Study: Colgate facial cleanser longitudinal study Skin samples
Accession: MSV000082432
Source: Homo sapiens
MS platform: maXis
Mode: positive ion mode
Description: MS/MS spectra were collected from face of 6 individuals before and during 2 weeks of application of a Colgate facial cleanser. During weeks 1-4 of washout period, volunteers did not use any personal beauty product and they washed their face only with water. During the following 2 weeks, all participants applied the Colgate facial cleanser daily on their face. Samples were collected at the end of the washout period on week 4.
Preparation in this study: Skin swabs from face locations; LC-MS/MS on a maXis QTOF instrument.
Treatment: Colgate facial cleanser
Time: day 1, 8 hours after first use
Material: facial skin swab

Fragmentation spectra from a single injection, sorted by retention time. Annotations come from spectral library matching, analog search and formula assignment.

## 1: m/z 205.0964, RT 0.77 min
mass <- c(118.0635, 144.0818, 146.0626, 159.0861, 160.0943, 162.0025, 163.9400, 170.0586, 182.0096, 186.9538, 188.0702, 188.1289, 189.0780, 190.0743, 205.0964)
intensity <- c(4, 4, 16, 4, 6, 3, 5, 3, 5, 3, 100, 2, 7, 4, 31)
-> Level 2: Tryptophan | C11H12N2O2 | [M+H]+ | NC(Cc1c[nH]c2ccccc12)C(=O)O The spectrum does not separate it from O=C(O)CNCc1c[nH]c2ccccc12. Compound class: Indoles and derivatives.
Fragment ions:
205.0964 C11H13N2O2+ precursor
188.0702 C11H10NO2+
170.0586 C11H8NO+
144.0818 C10H10N+

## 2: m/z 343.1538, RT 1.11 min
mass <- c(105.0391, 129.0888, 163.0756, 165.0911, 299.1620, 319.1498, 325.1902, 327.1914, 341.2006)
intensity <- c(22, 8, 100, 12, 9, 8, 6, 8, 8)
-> The ion is C20H23O5+. Estimated probability 0.93.
Structure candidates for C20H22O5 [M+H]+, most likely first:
Di(propylene glycol) dibenzoate, CC(COCC(C)OC(=O)c1ccccc1)OC(=O)c1ccccc1: 0.27
not listed: 0.73
Fragment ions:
299.1620 C19H23O3+
165.0911 C10H13O2+
163.0756 C10H11O2+

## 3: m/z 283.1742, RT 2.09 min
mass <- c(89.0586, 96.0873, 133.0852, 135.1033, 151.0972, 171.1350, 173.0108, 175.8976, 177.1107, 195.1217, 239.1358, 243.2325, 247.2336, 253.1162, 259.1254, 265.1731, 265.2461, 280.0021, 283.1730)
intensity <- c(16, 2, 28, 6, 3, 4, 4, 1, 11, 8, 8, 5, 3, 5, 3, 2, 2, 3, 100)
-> The ion is C12H27O7+. Likely class: Organooxygen compounds. May be an in-source fragment. Estimated probability 0.95.
Fragment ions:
283.1730 C12H27O7+ precursor
195.1217 C8H19O5+
177.1107 C8H17O4+
151.0972 C6H15O4+
133.0852 C6H13O3+
89.0586 C4H9O2+

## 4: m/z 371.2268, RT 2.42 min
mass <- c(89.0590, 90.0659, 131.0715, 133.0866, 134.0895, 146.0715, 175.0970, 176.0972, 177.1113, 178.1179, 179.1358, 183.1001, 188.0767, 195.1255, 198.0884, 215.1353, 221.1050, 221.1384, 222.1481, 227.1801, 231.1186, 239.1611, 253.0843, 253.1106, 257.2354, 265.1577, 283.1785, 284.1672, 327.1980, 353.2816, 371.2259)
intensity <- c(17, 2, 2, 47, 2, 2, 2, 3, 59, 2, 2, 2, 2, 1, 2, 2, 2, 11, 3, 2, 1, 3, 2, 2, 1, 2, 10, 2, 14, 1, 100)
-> The ion is C16H35O9+. Likely class: Organooxygen compounds. May be an in-source fragment. Estimated probability 1.00.
Fragment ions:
371.2259 C16H35O9+ precursor
221.1384 C10H21O5+
177.1113 C8H17O4+
133.0866 C6H13O3+
89.0590 C4H9O2+

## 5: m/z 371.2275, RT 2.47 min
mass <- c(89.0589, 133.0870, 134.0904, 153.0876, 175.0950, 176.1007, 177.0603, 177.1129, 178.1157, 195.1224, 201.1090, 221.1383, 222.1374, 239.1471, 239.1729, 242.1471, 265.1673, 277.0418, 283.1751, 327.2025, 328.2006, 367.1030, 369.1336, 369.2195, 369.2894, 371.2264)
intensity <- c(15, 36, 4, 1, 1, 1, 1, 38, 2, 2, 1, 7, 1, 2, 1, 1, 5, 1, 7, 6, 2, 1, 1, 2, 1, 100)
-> The ion is C16H35O9+. Likely class: Organooxygen compounds. May be an in-source fragment. Estimated probability 1.00.
Fragment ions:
327.2025 C14H31O8+
283.1751 C12H27O7+
239.1471 C10H23O6+
221.1383 C10H21O5+
195.1224 C8H19O5+
177.1129 C8H17O4+
133.0870 C6H13O3+
89.0589 C4H9O2+

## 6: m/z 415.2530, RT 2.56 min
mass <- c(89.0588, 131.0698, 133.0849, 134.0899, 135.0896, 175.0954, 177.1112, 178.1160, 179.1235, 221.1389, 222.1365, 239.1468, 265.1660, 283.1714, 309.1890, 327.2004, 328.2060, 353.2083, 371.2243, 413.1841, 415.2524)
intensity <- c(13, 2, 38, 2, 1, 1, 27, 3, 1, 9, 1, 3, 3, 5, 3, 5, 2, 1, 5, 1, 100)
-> The ion is C18H39O10+. Likely class: Organooxygen compounds. May be an in-source fragment. Estimated probability 0.99.
Fragment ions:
415.2524 C18H39O10+ precursor
371.2243 C16H35O9+
327.2004 C14H31O8+
309.1890 C14H29O7+
265.1660 C12H25O6+
239.1468 C10H23O6+
221.1389 C10H21O5+
177.1112 C8H17O4+
133.0849 C6H13O3+
131.0698 C6H11O3+
89.0588 C4H9O2+

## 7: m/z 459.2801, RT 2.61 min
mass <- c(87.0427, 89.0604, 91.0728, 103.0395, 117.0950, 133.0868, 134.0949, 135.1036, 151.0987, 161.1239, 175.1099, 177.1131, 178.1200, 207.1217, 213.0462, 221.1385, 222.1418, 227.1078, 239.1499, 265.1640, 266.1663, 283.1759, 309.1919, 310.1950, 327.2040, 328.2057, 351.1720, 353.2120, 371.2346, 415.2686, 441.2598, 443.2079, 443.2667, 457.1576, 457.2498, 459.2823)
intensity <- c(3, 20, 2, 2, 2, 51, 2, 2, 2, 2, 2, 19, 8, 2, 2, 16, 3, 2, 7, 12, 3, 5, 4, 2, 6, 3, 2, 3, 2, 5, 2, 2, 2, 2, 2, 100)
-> C20H42O11, [M+H]+: decaethylene glycol or an isomer (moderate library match). O(CCO)CCOCCOCCOCCOCCOCCOCCOCCOCCO. Compound class: Organic oxygen compounds > Organooxygen compounds.
Fragment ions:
459.2823 C20H43O11+ precursor
309.1919 C14H29O7+
283.1759 C12H27O7+
265.1640 C12H25O6+
239.1499 C10H23O6+
221.1385 C10H21O5+
177.1131 C8H17O4+
133.0868 C6H13O3+
89.0604 C4H9O2+
87.0427 C4H7O2+

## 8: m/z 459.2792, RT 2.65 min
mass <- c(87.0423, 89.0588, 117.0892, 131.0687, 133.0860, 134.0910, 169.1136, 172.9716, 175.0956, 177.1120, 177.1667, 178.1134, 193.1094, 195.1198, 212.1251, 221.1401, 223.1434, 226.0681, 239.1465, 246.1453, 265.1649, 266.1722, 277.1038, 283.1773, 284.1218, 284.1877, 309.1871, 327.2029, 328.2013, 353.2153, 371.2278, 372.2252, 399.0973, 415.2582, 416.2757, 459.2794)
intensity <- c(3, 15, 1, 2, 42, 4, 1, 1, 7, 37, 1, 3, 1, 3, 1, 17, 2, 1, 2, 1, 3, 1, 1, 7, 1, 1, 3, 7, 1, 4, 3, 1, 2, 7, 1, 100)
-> C20H42O11, seen as [M+H]+. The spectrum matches decaethylene glycol, OCCOCCOCCOCCOCCOCCOCCOCCOCCOCCO (MSI level 2). (Organic oxygen compounds / Organooxygen compounds).
Fragment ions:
459.2794 C20H43O11+ precursor
371.2278 C16H35O9+ (*OCCOCCOCCOCCOCCOCCOCCOCCO)
353.2153 C16H33O8+ (*CCOCCOCCOCCOCCOCCOCCOCCO)
327.2029 C14H31O8+ (*OCCOCCOCCOCCOCCOCCOCCO)
265.1649 C12H25O6+ (*CCOCCOCCOCCOCCOCCO)
177.1120 C8H17O4+ (*CCOCCOCCOCCO)
175.0956 C8H15O4+
133.0860 C6H13O3+ (*CCOCCOCCO)
131.0687 C6H11O3+
89.0588 C4H9O2+ (*CCOCCO)

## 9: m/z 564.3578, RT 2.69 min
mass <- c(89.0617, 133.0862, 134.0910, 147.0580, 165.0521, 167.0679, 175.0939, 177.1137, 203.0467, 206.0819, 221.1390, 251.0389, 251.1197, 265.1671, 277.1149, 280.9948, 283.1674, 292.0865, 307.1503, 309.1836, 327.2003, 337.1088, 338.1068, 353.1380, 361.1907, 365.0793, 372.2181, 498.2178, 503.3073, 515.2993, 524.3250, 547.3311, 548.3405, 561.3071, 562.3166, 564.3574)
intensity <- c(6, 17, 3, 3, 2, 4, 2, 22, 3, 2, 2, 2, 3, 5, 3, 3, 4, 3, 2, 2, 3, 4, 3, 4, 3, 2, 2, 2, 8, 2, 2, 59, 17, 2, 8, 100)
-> The ion is C24H54NO13+. Likely class: Organooxygen compounds. Estimated probability 1.00.
Fragment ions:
564.3574 C24H54NO13+ precursor
547.3311 C24H51O13+
503.3073 C22H47O12+
327.2003 C14H31O8+
292.0865 C7H18NO11+
283.1674 C19H23O2+
206.0819 C11H12NO3+
133.0862 C6H13O3+

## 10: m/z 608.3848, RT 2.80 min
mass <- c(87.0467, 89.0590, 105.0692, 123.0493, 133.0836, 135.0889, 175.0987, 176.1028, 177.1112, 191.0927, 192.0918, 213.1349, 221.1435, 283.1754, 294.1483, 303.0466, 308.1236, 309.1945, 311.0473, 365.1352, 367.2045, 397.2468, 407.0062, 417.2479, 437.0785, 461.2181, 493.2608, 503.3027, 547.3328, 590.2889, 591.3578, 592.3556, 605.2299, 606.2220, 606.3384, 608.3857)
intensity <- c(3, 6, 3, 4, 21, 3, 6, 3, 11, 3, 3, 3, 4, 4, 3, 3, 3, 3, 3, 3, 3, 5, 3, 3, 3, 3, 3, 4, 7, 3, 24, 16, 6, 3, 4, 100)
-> The ion is C26H58NO14+. Likely class: Organooxygen compounds. Estimated probability 0.96.
Fragment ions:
608.3857 C26H58NO14+ precursor
592.3556 C25H54NO14+
591.3578 C26H55O14+
547.3328 C24H51O13+
503.3027 C22H47O12+
294.1483 C19H20NO2+
283.1754 C12H27O7+
177.1112 C8H17O4+
105.0692 C8H9+
89.0590 C4H9O2+

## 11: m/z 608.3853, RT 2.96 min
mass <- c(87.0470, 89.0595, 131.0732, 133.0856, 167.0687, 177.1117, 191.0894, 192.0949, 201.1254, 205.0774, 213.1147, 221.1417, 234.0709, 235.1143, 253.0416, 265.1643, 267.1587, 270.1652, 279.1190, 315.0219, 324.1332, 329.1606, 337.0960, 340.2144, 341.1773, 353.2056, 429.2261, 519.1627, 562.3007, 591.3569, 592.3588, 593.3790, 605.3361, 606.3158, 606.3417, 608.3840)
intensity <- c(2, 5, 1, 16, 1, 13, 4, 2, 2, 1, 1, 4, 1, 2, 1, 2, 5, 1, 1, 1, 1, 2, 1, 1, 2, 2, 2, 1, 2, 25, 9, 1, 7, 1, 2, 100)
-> Best structure, with high confidence: HO-PEG13-OH, OCCOCCOCCOCCOCCOCCOCCOCCOCCOCCOCCOCCOCCO (C26H54O14, [M+NH4]+). Likely class: Organooxygen compounds. Estimated probability 1.00.
Structure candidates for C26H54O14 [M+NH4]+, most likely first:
HO-PEG13-OH, OCCOCCOCCOCCOCCOCCOCCOCCOCCOCCOCCOCCOCCO: 1.00
not listed: 0.00
Fragment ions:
608.3840 C26H58NO14+ precursor
591.3569 C26H55O14+
337.0960 C9H21O13+
329.1606 C16H25O7+
267.1587 C15H23O4+
265.1643 C12H25O6+ (*CCOCCOCCOCCOCCOCCO)
201.1254 C14H17O+
177.1117 C8H17O4+ (*CCOCCOCCOCCO)
167.0687 C9H11O3+
133.0856 C6H13O3+ (*CCOCCOCCO)
89.0595 C4H9O2+ (*CCOCCO)

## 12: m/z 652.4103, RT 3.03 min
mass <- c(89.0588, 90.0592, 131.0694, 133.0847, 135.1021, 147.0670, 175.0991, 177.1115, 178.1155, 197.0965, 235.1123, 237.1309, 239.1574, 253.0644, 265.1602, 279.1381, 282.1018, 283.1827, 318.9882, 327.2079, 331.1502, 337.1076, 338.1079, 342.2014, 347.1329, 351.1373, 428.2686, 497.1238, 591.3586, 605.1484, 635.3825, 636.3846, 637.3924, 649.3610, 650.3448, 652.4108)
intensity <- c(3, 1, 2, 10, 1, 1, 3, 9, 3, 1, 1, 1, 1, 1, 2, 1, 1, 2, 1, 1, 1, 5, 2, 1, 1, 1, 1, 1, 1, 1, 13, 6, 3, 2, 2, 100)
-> The ion is C28H62NO15+. Estimated probability 0.97.
Fragment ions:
652.4108 C28H62NO15+ precursor
635.3825 C28H59O15+
591.3586 C26H55O14+
347.1329 C15H23O9+
338.1079 C12H20NO10+
327.2079 C25H27+
279.1381 C19H19O2+
265.1602 C19H21O+
237.1309 C10H21O6+
235.1123 C17H15O+
197.0965 C14H13O+
177.1115 C8H17O4+
135.1021 C6H15O3+
133.0847 C6H13O3+
131.0694 C6H11O3+
89.0588 C4H9O2+
